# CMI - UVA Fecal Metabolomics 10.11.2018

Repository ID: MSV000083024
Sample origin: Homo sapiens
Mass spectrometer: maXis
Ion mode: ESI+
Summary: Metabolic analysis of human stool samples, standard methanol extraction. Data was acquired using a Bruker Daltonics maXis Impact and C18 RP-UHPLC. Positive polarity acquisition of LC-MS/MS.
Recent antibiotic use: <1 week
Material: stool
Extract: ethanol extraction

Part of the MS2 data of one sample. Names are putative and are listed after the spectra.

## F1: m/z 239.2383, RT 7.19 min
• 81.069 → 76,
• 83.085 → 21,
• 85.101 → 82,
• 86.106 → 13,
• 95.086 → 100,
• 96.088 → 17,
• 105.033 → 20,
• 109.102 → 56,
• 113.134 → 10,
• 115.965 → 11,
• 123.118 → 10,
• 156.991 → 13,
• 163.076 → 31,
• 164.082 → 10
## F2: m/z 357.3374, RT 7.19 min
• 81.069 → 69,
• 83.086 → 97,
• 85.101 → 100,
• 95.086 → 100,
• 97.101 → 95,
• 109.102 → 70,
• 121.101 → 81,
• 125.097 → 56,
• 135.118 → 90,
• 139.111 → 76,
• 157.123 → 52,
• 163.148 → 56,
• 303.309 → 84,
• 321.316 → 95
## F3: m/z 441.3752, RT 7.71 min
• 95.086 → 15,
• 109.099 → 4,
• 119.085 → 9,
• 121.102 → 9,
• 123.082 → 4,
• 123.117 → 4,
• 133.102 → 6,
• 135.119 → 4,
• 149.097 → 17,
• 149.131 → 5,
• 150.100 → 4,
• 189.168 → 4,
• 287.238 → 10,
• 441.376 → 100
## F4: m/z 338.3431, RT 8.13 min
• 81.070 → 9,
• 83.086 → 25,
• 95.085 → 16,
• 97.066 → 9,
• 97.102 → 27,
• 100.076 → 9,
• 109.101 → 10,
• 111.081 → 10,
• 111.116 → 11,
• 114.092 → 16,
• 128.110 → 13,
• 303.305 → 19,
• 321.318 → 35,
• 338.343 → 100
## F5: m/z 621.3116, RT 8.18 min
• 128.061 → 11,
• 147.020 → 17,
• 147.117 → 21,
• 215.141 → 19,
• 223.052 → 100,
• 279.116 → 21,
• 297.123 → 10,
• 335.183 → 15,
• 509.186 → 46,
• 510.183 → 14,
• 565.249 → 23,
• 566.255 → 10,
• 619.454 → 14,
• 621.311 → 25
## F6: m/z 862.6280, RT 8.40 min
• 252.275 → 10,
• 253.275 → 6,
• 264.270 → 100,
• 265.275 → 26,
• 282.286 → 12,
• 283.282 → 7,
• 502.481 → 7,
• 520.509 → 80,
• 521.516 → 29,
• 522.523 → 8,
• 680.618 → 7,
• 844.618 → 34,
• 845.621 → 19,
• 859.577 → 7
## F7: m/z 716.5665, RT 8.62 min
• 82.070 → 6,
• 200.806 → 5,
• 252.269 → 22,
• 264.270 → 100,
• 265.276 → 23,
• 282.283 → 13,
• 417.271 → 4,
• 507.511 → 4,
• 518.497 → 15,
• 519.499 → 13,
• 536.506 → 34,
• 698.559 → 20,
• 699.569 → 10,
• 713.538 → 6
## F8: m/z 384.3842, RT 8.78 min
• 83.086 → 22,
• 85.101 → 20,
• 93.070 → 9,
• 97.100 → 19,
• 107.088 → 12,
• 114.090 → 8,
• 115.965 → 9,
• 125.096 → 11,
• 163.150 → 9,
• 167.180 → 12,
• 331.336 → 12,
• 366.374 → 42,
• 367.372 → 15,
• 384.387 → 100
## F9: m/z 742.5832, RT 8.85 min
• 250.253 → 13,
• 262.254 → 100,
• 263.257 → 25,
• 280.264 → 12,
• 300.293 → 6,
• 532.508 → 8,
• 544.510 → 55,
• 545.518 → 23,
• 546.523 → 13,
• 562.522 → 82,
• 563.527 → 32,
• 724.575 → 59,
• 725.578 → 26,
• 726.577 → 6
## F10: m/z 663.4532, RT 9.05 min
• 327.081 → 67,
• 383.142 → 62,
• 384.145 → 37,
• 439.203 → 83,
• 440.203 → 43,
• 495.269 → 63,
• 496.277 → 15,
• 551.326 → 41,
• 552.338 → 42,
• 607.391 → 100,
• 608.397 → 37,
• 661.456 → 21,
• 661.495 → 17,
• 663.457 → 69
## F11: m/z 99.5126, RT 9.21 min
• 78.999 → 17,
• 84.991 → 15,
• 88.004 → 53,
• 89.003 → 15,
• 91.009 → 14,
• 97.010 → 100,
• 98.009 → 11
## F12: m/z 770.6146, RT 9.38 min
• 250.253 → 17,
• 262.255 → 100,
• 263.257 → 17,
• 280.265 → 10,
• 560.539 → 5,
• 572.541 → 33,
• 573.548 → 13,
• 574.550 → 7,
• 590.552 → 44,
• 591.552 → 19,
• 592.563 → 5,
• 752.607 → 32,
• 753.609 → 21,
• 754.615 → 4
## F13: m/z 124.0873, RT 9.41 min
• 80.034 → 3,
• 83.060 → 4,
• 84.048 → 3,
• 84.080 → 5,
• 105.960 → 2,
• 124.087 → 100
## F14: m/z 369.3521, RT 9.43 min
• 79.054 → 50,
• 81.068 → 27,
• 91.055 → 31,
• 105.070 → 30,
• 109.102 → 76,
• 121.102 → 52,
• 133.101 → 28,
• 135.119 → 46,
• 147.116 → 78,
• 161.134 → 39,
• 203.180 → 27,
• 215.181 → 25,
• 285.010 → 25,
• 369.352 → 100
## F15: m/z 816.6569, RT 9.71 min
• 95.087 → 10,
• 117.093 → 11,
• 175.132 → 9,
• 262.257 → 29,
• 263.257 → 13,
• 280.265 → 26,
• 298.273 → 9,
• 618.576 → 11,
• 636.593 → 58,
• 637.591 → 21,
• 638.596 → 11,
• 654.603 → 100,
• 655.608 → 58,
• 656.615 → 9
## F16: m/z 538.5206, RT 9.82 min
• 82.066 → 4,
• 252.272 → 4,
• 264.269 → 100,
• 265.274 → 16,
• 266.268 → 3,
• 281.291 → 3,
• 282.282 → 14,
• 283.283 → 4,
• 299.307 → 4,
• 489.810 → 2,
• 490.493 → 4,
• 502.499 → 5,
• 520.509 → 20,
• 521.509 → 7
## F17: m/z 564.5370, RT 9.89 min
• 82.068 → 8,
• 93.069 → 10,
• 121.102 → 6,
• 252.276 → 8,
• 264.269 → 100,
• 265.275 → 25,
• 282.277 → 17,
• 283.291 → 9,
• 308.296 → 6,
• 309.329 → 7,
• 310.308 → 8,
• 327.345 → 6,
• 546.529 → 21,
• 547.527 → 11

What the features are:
F1 (239.2383): Fragment formulas: 113.134 C8H17+, 109.102 C8H13+, 95.086 C7H11+, 85.101 C6H13+, 83.085 C6H11+, 81.069 C6H9+. The ion is C16H31O+. Likely class: Fatty Acyls. Estimated probability 1.00.
F2 (357.3374): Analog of 16-hydroxypalmitic acid (O=C(O)CCCCCCCCCCCCCCCO); mass difference +84.0939, +C6H12. Ion C22H45O3+, neutral C22H44O3. The link is tentative.
F3 (441.3752): The ion is C30H49O2+.
F4 (338.3431): Likely formula C22H43NO ([M+H]+, ion C22H44NO+). Likely class: Fatty Acyls. Estimated probability 0.97.
F5 (621.3116): Main product ions: 565.249 C29H43O7P2+, 509.186 C25H35O7P2+, 223.052 C11H12O3P+, 147.117 C11H15+, 147.020 C5H8O3P+. Likely formula C33H50O7P2 ([M+H]+, ion C33H51O7P2+). Estimated probability 0.91.
Possible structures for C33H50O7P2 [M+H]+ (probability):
  0.10 CC(C)(C)c1ccc(OP2OCC3(CO2)COP(=O)(Oc2ccc(C(C)(C)C)cc2C(C)(C)C)OC3)c(C(C)(C)C)c1
  0.90 something else
F6 (862.6280): Fragments: 520.509 C34H66NO2+, 264.270 C18H34N+. [M+H]+ of C46H87NO13. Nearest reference: Hex2Cer 18:1;O2/16:0; the fit is partial. Double-bond positions are not determined. (dihexosylceramide)
F7 (716.5665): Peaks explained: 536.506 C34H66NO3+, 264.270 C18H34N+, 252.269 C17H34N+. Likely formula C40H77NO9 ([M+H]+, ion C40H78NO9+). Likely class: Sphingolipids. Estimated probability 0.95.
F8 (384.3842): The ion is C24H50NO2+.
F9 (742.5832): Fragment formulas: 724.575 C42H78NO8+, 562.522 C36H68NO3+, 262.254 C18H32N+. The ion is C42H80NO9+. Likely class: Sphingolipids. Estimated probability 0.99.
F10 (663.4532): Neutral losses: C4H8 (butene) to 607.391. Formula C42H63O4P, ion [M+H]+. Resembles Tris(2,4-di-tert-butylphenyl)phosphate (C(C)(C)(C)c1cc(C(C)(C)C)ccc1OP(=O)(Oc1ccc(C(C)(C)C)cc1C(C)(C)C)Oc1ccc(C(C)(C)C)cc1C(C)(C)C) but not peak for peak; possibly an isomer. Class: Organic phosphoric acids and derivatives.
F11 (99.5126): No annotation.
F12 (770.6146): The ion is C44H84NO9+. Likely class: Sphingolipids.
F13 (124.0873): The ion is C6H10N3+.
F14 (369.3521): The ion is C27H45+. Likely class: Steroids and steroid derivatives.
F15 (816.6569): Assigned ions: 655.608 C44H79O3+, 654.603 C40H80NO5+. Likely formula C46H89NO10 ([M+H]+, ion C46H90NO10+). Likely class: Sphingolipids. Estimated probability 0.90.
F16 (538.5206): Level 3: Cer 18:1;O2/16:0 | C34H67NO3 | [M+H]+.
F17 (564.5370): [M+H]+ of Cer 18:1;O2/18:1, C36H69NO3 (rule-based lipid annotation).
